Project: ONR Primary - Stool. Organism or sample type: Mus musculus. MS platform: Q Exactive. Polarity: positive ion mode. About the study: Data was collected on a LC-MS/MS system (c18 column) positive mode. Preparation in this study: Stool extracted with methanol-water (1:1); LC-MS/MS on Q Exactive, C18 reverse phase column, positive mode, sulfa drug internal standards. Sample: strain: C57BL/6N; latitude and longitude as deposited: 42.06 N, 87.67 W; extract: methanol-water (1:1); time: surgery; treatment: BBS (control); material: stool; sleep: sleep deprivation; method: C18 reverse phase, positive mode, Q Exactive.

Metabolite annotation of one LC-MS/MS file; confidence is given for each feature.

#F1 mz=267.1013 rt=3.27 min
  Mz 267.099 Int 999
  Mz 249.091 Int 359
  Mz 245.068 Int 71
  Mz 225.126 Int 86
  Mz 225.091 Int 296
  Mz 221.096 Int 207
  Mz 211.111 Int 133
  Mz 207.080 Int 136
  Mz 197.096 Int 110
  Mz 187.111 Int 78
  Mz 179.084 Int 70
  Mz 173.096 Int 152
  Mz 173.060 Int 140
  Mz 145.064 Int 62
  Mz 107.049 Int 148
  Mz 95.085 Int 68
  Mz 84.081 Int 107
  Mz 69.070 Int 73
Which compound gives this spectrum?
Unknown.

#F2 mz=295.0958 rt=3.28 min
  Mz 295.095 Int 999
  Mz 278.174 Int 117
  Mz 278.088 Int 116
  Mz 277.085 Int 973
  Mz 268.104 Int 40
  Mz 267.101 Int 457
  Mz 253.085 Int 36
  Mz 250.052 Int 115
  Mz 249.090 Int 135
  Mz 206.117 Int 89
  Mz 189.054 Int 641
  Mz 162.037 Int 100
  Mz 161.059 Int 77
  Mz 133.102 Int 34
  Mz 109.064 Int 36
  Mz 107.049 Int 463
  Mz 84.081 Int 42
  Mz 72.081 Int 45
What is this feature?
Ion formula C18H15O4+; adduct and structure open. (p = 0.99).
Annotated peaks: 295.095: C18H15O4+ precursor | 277.085: C18H13O3+ | 267.101: C17H15O3+ | 249.090: C17H13O2+ | 189.054: C11H9O3+ | 161.059: C10H9O2+ | 107.049: C7H7O+

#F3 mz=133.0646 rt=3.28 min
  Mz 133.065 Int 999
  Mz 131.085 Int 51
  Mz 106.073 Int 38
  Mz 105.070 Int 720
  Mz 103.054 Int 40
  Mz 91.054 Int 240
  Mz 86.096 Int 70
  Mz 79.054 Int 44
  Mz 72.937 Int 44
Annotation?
Ion formula C9H9O+; adduct and structure open. (p = 1.00).
Annotated peaks: 133.065: C9H9O+ precursor | 105.070: C8H9+ | 103.054: C8H7+ | 91.054: C7H7+ | 79.054: C6H7+

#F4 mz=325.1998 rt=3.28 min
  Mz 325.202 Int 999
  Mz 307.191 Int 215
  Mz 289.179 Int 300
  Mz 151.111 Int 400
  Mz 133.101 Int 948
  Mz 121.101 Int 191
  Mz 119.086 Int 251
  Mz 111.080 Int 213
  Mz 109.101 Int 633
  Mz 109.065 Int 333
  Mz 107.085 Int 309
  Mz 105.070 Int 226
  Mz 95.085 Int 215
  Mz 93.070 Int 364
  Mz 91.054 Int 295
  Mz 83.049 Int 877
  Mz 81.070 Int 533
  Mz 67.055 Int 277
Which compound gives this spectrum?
Ion formula C18H29O5+; adduct and structure open. Another ion of the same compound would help confirm this. (p = 0.95).
Annotated peaks: 325.202: C18H29O5+ precursor | 307.191: C18H27O4+ | 289.179: C18H25O3+ | 151.111: C10H15O+ | 133.101: C10H13+ | 121.101: C9H13+ | 119.086: C9H11+ | 111.080: C7H11O+ | 109.101: C8H13+ | 109.065: C7H9O+ | 107.085: C8H11+ | 105.070: C8H9+ | 95.085: C7H11+ | 93.070: C7H9+ | 91.054: C7H7+ | 83.049: C5H7O+ | 81.070: C6H9+ | 67.055: C5H7+

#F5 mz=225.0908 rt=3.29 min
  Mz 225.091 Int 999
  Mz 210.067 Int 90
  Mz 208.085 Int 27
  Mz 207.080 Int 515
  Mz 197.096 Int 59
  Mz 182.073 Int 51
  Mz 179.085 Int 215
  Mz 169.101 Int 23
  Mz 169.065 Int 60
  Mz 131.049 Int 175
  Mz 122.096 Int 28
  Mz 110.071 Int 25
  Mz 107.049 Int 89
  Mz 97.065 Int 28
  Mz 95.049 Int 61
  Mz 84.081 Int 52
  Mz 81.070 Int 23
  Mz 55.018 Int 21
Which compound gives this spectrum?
Precursor ion composition C15H13O2+; no structure assigned. Possibly an in-source product of F1.
Annotated peaks: 225.091: C15H13O2+ precursor | 210.067: C14H10O2+• | 207.080: C15H11O+ | 197.096: C14H13O+ | 179.085: C14H11+ | 169.101: C13H13+ | 169.065: C12H9O+ | 131.049: C9H7O+ | 107.049: C7H7O+ | 95.049: C6H7O+ | 55.018: C3H3O+
